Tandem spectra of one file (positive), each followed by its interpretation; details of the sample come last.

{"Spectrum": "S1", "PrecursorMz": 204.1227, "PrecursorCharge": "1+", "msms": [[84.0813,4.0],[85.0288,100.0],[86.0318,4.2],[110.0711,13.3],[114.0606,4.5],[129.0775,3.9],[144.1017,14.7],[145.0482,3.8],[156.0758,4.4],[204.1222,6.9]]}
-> Fragments: 144.1017 C7H14NO2+, 85.0288 C4H5O2+. C9H18NO4, seen as [M]+. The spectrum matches Acetylcarnitine, CC(=O)OC(CC(=O)O)C[N+](C)(C)C (MSI level 2). Lipid shorthand: CAR 2:0. RT 0.3 min.

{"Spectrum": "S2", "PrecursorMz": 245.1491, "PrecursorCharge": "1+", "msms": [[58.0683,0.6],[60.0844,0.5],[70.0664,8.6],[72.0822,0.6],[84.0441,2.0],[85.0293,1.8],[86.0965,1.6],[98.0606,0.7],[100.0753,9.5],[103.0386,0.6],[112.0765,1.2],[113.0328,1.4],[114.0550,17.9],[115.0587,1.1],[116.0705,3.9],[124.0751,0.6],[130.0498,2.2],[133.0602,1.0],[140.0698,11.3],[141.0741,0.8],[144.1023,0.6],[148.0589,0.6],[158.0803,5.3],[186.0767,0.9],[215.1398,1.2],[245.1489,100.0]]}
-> C11H21N2O4+; most likely C11H21N2O4 as [M]+. No structure assigned. Class: Carboxylic acids and derivatives. RT 0.3 min.
Ranked candidates for C11H21N2O4 [M]+: C[N+](C)(C)C(CO)C(=O)N1CCCC1C(=O)O (in silico) 18% | other 82%

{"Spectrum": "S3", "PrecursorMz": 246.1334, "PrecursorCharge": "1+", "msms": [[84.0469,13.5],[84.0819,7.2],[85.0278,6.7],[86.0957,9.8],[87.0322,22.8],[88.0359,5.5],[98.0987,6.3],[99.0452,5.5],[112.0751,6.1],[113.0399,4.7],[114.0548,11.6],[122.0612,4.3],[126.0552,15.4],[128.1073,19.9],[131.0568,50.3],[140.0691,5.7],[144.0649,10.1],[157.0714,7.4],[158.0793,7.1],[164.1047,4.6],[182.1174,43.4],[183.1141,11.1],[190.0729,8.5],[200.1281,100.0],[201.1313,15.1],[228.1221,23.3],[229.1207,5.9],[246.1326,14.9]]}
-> Fragment formulas: 228.1221 C11H18NO4+, 200.1281 C10H18NO3+, 182.1174 C10H16NO2+, 128.1073 C7H14NO+. The ion is C11H20NO5+. RT 0.4 min.
Ranked candidates for C11H19NO5 [M+H]+: CC(C)CC(C(=O)O)N1CC(O)CC1C(=O)O 12% | other 88%

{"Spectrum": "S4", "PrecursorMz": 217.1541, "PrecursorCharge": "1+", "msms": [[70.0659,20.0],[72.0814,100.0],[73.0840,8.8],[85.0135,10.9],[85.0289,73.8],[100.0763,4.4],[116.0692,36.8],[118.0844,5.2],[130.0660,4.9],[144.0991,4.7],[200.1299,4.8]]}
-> Peaks explained: 100.0763 C5H10NO+, 85.0289 C4H5O2+, 72.0814 C4H10N+, 70.0659 C4H8N+. C10H21N2O3+; most likely C10H20N2O3 as [M+H]+. No structure assigned. RT 0.4 min.
Ranked candidates for C10H20N2O3 [M+H]+: Valylvaline, CC(C)C(N)C(=O)NC(C(=O)O)C(C)C 21% | 2-(2-aminopentanoylamino)-3-methylbutanoic acid, CCCC(N)C(=O)NC(C(=O)O)C(C)C 3% | other 76%

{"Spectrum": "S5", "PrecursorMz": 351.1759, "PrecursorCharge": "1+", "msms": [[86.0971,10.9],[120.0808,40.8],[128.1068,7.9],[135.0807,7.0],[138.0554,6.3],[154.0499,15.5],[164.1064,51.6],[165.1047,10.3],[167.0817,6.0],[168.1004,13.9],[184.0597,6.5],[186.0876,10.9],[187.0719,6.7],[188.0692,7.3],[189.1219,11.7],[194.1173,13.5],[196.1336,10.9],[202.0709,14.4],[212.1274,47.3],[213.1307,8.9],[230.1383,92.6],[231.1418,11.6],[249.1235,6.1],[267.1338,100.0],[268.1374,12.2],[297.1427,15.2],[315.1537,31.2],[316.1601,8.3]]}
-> C14H27N2O8+; most likely C14H26N2O8 as [M+H]+. No structure assigned. RT 0.5 min.
Ranked candidates for C14H26N2O8 [M+H]+: CC(C)CC(NCC(=O)C(O)C(O)C(O)CO)C(=O)NCC(=O)O (in silico) 10% | CCC(C)C(NCC(=O)C(O)C(O)C(O)CO)C(=O)NCC(=O)O (in silico) 4% | other 86%

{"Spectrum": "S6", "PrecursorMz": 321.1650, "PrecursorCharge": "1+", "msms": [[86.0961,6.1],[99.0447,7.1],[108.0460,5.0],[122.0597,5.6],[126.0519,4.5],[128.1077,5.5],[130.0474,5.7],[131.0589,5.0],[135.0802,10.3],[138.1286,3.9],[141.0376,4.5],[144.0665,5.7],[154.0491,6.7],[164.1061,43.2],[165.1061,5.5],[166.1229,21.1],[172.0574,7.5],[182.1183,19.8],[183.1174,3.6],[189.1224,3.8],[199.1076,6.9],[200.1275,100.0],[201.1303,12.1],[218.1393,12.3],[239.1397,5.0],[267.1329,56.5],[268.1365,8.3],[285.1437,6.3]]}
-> Peaks explained: 267.1329 C13H19N2O4+, 200.1275 C10H18NO3+, 164.1061 C10H14NO+. C13H25N2O7+; most likely C13H24N2O7 as [M+H]+. No structure assigned. RT 0.5 min.

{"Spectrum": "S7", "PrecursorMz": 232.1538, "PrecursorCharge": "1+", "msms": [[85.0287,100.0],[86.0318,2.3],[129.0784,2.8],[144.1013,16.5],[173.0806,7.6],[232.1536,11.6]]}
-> Peaks explained: 173.0806 C8H13O4+, 144.1013 C7H14NO2+, 85.0287 C4H5O2+. C11H21NO4, seen as [M+H]+: CAR 4:0. RT 0.6 min.

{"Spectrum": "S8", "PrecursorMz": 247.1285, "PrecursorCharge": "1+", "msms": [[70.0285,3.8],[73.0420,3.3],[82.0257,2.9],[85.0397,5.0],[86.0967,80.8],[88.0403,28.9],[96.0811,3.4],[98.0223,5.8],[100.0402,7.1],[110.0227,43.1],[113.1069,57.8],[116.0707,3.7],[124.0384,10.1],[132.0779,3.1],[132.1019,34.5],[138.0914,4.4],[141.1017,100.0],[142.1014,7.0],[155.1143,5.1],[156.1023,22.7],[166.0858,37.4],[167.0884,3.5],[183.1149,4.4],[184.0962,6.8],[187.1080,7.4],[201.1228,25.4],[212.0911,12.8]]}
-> Assigned ions: 166.0858 C9H12NO2+, 141.1017 C7H13N2O+, 132.1019 C6H14NO2+, 113.1069 C6H13N2+, 110.0227 C5H4NO2+, 86.0967 C5H12N+. [M+H]+ of C10H18N2O5. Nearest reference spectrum aspartylleucine, CC(C)CC(NC(=O)C(N)CC(=O)O)C(=O)O; the fit is partial, so an isomer is as likely. RT 0.7 min.

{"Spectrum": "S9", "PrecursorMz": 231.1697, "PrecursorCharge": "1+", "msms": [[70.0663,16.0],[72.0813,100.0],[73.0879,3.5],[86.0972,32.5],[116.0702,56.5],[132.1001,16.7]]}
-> Assigned ions: 116.0702 C5H10NO2+, 86.0972 C5H12N+, 72.0813 C4H10N+. C11H23N2O3+; most likely C11H22N2O3 as [M+H]+. No structure assigned. RT 1.2 min.

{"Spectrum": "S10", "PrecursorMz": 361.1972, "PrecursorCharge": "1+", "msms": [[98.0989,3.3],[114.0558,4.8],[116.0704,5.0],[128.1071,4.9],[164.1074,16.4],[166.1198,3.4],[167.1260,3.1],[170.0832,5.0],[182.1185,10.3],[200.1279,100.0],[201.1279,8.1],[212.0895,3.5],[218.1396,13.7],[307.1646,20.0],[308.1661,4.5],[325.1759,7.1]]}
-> Fragments: 307.1646 C16H23N2O4+, 218.1396 C10H20NO4+, 201.1279 C14H17O+, 200.1279 C10H18NO3+, 182.1185 C10H16NO2+, 164.1074 C10H14NO+. The ion is C16H29N2O7+. RT 1.4 min.

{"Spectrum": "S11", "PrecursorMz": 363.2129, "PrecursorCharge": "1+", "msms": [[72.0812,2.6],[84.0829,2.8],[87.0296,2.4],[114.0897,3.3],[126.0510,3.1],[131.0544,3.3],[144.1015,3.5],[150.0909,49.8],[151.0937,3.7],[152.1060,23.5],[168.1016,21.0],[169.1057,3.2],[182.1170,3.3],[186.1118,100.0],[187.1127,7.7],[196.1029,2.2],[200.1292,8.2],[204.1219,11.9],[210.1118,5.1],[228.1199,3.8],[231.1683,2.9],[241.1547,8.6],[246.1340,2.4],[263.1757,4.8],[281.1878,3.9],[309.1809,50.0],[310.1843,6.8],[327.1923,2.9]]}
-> Main product ions: 309.1809 C16H25N2O4+, 186.1118 C9H16NO3+. C16H31N2O7+; most likely C16H30N2O7 as [M+H]+. No structure assigned. RT 1.7 min.

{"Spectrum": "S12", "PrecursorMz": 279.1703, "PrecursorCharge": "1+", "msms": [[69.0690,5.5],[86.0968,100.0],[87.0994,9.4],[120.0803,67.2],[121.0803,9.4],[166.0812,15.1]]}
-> Characteristic ions: 120.0803 phenylalanine immonium, 86.0968 leucine/isoleucine immonium. Neutral formula C15H22N2O3 ([M+H]+); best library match H-Leu-Phe-OH, SMILES CC(C)CC(N)C(=O)NC(Cc1ccccc1)C(=O)O. Stereochemistry is not determined. RT 3.3 min.

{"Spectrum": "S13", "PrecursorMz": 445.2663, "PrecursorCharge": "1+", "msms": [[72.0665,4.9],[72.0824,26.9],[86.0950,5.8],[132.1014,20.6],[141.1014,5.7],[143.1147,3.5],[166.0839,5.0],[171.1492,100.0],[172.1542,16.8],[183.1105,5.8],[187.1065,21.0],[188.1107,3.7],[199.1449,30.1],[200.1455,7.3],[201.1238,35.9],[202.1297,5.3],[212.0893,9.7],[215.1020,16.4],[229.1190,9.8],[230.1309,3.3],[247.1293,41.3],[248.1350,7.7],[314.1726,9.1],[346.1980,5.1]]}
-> Fragment formulas: 247.1293 C10H19N2O5+, 215.1020 C9H15N2O4+, 201.1238 C9H17N2O3+, 199.1449 C10H19N2O2+, 171.1492 C9H19N2O+, 132.1014 C6H14NO2+. C20H37N4O7+; most likely C20H36N4O7 as [M+H]+. No structure assigned. RT 3.5 min.
Ranked candidates for C20H36N4O7 [M+H]+: CC(C)CC(NC(=O)C(CC(=O)O)NC(=O)C(NC(=O)C(N)C(C)C)C(C)C)C(=O)O (in silico) 16% | CCC(C)C(NC(=O)C(CC(=O)O)NC(=O)C(NC(=O)C(N)C(C)C)C(C)C)C(=O)O (in silico) 5% | other 79%

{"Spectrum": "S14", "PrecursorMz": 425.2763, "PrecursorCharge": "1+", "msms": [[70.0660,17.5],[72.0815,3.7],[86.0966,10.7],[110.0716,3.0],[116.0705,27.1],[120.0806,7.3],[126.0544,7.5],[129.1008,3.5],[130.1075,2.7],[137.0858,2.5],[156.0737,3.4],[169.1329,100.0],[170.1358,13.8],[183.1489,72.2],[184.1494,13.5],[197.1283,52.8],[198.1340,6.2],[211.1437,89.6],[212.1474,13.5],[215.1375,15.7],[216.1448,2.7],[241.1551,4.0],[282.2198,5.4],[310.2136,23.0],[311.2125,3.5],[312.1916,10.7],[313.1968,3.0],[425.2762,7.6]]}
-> C21H37N4O5+; most likely C21H36N4O5 as [M+H]+. No structure assigned. RT 3.7 min.
Ranked candidates for C21H36N4O5 [M+H]+: CC(C)CC(N)C(=O)N1CCCC1C(=O)NC(C(=O)N1CCCC1C(=O)O)C(C)C (in silico) 14% | CCC(C)C(N)C(=O)N1CCCC1C(=O)NC(C(=O)N1CCCC1C(=O)O)C(C)C (in silico) 4% | other 82%

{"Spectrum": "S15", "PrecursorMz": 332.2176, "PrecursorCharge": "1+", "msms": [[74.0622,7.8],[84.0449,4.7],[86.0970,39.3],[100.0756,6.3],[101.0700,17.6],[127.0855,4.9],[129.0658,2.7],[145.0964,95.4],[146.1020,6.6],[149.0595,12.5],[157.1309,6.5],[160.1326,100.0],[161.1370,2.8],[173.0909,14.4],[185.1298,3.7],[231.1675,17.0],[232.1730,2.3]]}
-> Fragment formulas: 160.1326 C8H18NO2+, 145.0964 C6H13N2O2+. C15H30N3O5+; most likely C15H29N3O5 as [M+H]+. No structure assigned. RT 3.7 min.
Ranked candidates for C15H29N3O5 [M+H]+: CCOC(=O)C(CC(C)C)NC(=O)C(C)NC(=O)C(N)C(C)O (in silico) 13% | other 87%

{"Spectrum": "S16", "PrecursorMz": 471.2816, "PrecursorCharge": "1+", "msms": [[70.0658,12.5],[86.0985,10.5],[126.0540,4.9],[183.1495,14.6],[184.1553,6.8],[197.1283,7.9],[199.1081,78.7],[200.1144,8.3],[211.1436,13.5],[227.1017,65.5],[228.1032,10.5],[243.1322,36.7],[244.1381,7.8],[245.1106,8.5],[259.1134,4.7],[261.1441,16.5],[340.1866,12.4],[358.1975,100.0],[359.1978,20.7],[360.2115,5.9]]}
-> Assigned ions: 359.1978 C20H27N2O4+, 358.1975 C16H28N3O6+, 227.1017 C10H15N2O4+, 199.1081 C9H15N2O3+. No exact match. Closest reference: diprotin A, CCC(C)C(N)C(=O)N1CCCC1C(=O)NC(C(=O)O)C(C)CC ([M+H]+ 342.2387), shifted by +129.0426 (+C5H7NO3). (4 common, 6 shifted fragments) Likely C22H38N4O7, observed as [M+H]+. The formula is firmer than the structure. RT 3.8 min.

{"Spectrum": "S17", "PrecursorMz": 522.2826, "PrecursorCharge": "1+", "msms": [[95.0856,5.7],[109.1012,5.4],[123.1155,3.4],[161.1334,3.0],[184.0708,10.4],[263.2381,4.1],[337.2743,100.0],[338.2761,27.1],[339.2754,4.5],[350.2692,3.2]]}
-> Main product ions: 337.2743 C21H37O3+, 263.2381 C18H31O+, 109.1012 C8H13+, 95.0856 C7H11+. The ion is C24H45NO9P+. Class: Glycerophospholipids. RT 6.6 min.

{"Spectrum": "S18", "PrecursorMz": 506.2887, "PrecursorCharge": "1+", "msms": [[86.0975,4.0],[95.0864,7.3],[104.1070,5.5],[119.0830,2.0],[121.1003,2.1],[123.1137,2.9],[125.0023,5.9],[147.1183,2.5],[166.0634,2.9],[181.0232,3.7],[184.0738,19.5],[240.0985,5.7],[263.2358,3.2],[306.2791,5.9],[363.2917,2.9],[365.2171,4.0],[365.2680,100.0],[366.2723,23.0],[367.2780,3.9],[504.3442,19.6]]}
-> Fragment formulas: 365.2680 C22H37O4+, 306.2791 C20H36NO+, 240.0985 C8H19NO5P+, 184.0738 C5H15NO4P+, 104.1070 C5H14NO+, 95.0864 C7H11+. The ion is C24H45NO8P+. RT 7.0 min.

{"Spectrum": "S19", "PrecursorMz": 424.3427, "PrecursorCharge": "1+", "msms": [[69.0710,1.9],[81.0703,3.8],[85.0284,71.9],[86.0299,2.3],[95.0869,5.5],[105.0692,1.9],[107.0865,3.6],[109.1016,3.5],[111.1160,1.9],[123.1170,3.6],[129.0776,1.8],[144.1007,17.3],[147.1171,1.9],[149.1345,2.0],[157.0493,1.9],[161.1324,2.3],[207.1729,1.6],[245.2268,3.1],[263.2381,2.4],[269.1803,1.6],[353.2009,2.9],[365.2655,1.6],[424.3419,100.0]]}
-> Main product ions: 245.2268 C18H29+, 123.1170 C9H15+, 109.1016 C8H13+, 85.0284 C4H5O2+, 81.0703 C6H9+. Level 3: CAR 18:2 | C25H45NO4 | [M+H]+. Double-bond position and branching are not determined. RT 7.2 min.

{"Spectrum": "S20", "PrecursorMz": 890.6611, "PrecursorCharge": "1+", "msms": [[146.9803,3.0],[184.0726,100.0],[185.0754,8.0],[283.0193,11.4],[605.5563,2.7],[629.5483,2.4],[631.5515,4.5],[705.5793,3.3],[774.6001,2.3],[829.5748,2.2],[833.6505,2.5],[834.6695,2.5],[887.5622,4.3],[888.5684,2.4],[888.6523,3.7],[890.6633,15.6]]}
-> C52H93NO8P+; most likely C52H92NO8P as [M+H]+. No structure assigned. RT 9.4 min.

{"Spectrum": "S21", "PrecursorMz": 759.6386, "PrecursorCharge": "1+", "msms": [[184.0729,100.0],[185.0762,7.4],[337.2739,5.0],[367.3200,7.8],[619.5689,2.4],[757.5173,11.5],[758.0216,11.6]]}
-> Peaks explained: 367.3200 C23H43O3+, 337.2739 C21H37O3+, 184.0729 C5H15NO4P+. Fragments are those of a sphingomyelin. Mass fits SM 38:1;O2, C43H87N2O6P, as [M+H]+. Sum composition; the individual chains are not resolved. RT 9.9 min.

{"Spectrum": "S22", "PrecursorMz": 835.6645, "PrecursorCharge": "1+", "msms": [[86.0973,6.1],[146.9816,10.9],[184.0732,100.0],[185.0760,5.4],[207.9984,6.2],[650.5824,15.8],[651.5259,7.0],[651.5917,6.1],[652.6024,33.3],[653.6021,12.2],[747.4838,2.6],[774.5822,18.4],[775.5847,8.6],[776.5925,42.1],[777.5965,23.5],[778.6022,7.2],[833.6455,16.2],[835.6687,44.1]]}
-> Fragment formulas: 776.5925 C44H84NNaO6P+, 207.9984 C3H8NNaO6P+, 146.9816 C2H5NaO4P+. The ion is C47H93N2NaO6P+. Class: Sphingolipids. RT 10.3 min.

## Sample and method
Source given for the study: food metagenome
MS platform: maXis
Extract: ethanol
Material: food and beverage
Method: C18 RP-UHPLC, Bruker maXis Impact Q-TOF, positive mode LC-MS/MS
Title: Global Foodomics dataset 3500
